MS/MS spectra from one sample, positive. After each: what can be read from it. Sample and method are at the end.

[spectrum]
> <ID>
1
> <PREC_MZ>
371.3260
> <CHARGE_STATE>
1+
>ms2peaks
95.081/9
108.093/5
109.098/6
116.970/5
121.100/7
168.000/6
173.131/9 C13H17+ (loss of C8H26N2O3)
209.968/5
247.931/8
250.976/5
268.262/100 C17H34NO+ (loss of C4H9NO2)
269.271/12
273.138/5
308.932/5
310.272/14 C19H36NO2+ (loss of C2H7NO)
311.954/5
315.949/5
355.951/5
Call: Composition C21H43N2O3+; not identified further. Estimated probability 0.98. Retention 360 s.

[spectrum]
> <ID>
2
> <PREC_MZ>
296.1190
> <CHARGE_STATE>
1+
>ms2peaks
123.113/2
183.034/3
209.028/12 C13H7NS+•
210.037/100 C13H8NS+ (*C1=Nc2ccccc2Sc2ccccc21)
211.038/21
212.031/4
221.108/16
222.107/3
227.065/6
247.125/5
253.081/28
254.088/3
279.091/5
296.121/25 precursor
Call: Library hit: c1ccc2c(c1)N=C(N1CCNCC1)c1ccccc1S2; C17H17N3S; [M+H]+. Class: Organoheterocyclic compounds / Benzothiazepines. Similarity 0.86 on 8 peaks. Retention 156 s.

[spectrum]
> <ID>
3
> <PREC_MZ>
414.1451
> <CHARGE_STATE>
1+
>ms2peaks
172.098/6
221.107/100 C15H13N2+ (loss of C6H11NO4S)
222.111/19
247.124/13 C14H19N2S+ (loss of C7H5NO4)
269.076/7
366.182/15 C21H24N3O3+ (loss of OS)
367.183/3
411.163/3
412.162/2
Call: Likely formula C21H23N3O4S ([M+H]+, ion C21H24N3O4S+). Class: Benzothiazepines. Estimated probability 0.94. Retention 134 s.
Possible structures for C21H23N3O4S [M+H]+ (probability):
  O=C(O)COCCN1CCN(C2=Nc3ccccc3S(=O)c3ccccc32)CC1 (in silico) (0.20)
  not listed (0.80)

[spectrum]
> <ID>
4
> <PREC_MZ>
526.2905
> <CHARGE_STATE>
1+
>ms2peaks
105.069/24 C8H9+
129.068/20
131.086/20
216.063/26 C5H15NO6P+
354.276/35
368.179/20
385.273/100 C25H37O3+ (loss of C2H8NO4P)
386.279/35
408.182/25 C25H29O3P+•
410.190/39
426.184/38
428.202/42
429.207/23 C24H32NO4P+•
431.234/17 C25H36O4P+ (loss of C2H9NO3)
442.188/16
446.216/63
447.219/22
481.230/61
Call: [M+H]+ of LPE 22:6, C27H44NO7P (rule-based lipid annotation). Retention 409 s.

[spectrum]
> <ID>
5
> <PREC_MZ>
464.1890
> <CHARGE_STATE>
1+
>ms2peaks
112.077/5
130.066/2
133.065/2
137.059/16 C8H9O2+
143.048/4
145.063/2
147.084/2
160.051/3
171.046/2
185.089/2
203.025/3
203.070/100 C12H11O3+
204.076/14
205.088/2
245.078/3
288.159/100 C17H22NO3+ (loss of C6H8O6)
289.163/17
290.167/6
Call: Likely formula C23H29NO9 ([M+H]+, ion C23H30NO9+). Class: Organooxygen compounds. Estimated probability 0.96. Retention 192 s.
Possible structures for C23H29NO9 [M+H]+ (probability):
  COc1cc(C=CC=CC(=O)N2CCCCC2)ccc1OC1OC(C(=O)O)C(O)C(O)C1O (in silico) (0.21)
  COc1ccc(C=CC=CC(=O)N2CCCCC2)cc1OC1OC(C(=O)O)C(O)C(O)C1O (in silico) (0.03)
  not listed (0.76)

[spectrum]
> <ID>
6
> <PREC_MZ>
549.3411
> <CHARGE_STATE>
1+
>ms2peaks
122.095/3
126.090/3
136.111/5
166.086/6 C9H12NO2+
180.100/5
257.159/3
299.176/26 C18H23N2O2+
300.181/15 C18H24N2O2+•
301.191/99 C18H25N2O2+
302.195/20
303.193/4
424.259/100 C25H34N3O3+ (loss of C7H11NO)
425.264/30
426.276/83
427.278/22
428.279/3
549.343/69 precursor
Call: Likely formula C32H44N4O4 ([M+H]+, ion C32H45N4O4+). Class: Tetrapyrroles and derivatives. Estimated probability 0.96. Retention 241 s.

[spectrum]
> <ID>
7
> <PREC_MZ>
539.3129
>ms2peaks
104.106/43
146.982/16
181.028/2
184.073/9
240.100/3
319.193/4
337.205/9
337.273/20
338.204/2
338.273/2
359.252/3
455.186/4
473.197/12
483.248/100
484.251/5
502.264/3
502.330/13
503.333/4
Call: Unknown. Retention 414 s.

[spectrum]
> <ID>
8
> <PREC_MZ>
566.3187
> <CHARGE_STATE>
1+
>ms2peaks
104.106/36 C5H14NO+
105.111/2
125.000/4
146.982/21
176.994/3
184.073/39
185.075/2
343.193/3
344.200/2
361.274/3
383.254/3
463.223/2
479.186/2
507.248/100 C25H41NaO7P+ (loss of C3H9N)
508.251/33
509.252/4
566.318/7 precursor
Call: Lipid LPC 20:4 (C28H50NO7P, [M+Na]+); chains and positions are not fixed. Estimated probability 0.92. Retention 418 s.

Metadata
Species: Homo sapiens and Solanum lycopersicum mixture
Acquired on: maXis
Study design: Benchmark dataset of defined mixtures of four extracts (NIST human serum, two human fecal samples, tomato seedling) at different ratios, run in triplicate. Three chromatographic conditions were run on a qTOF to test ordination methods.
Extract: 70/30 methanol/water, SPE Oasis HLB
Serum percent: 75
Material: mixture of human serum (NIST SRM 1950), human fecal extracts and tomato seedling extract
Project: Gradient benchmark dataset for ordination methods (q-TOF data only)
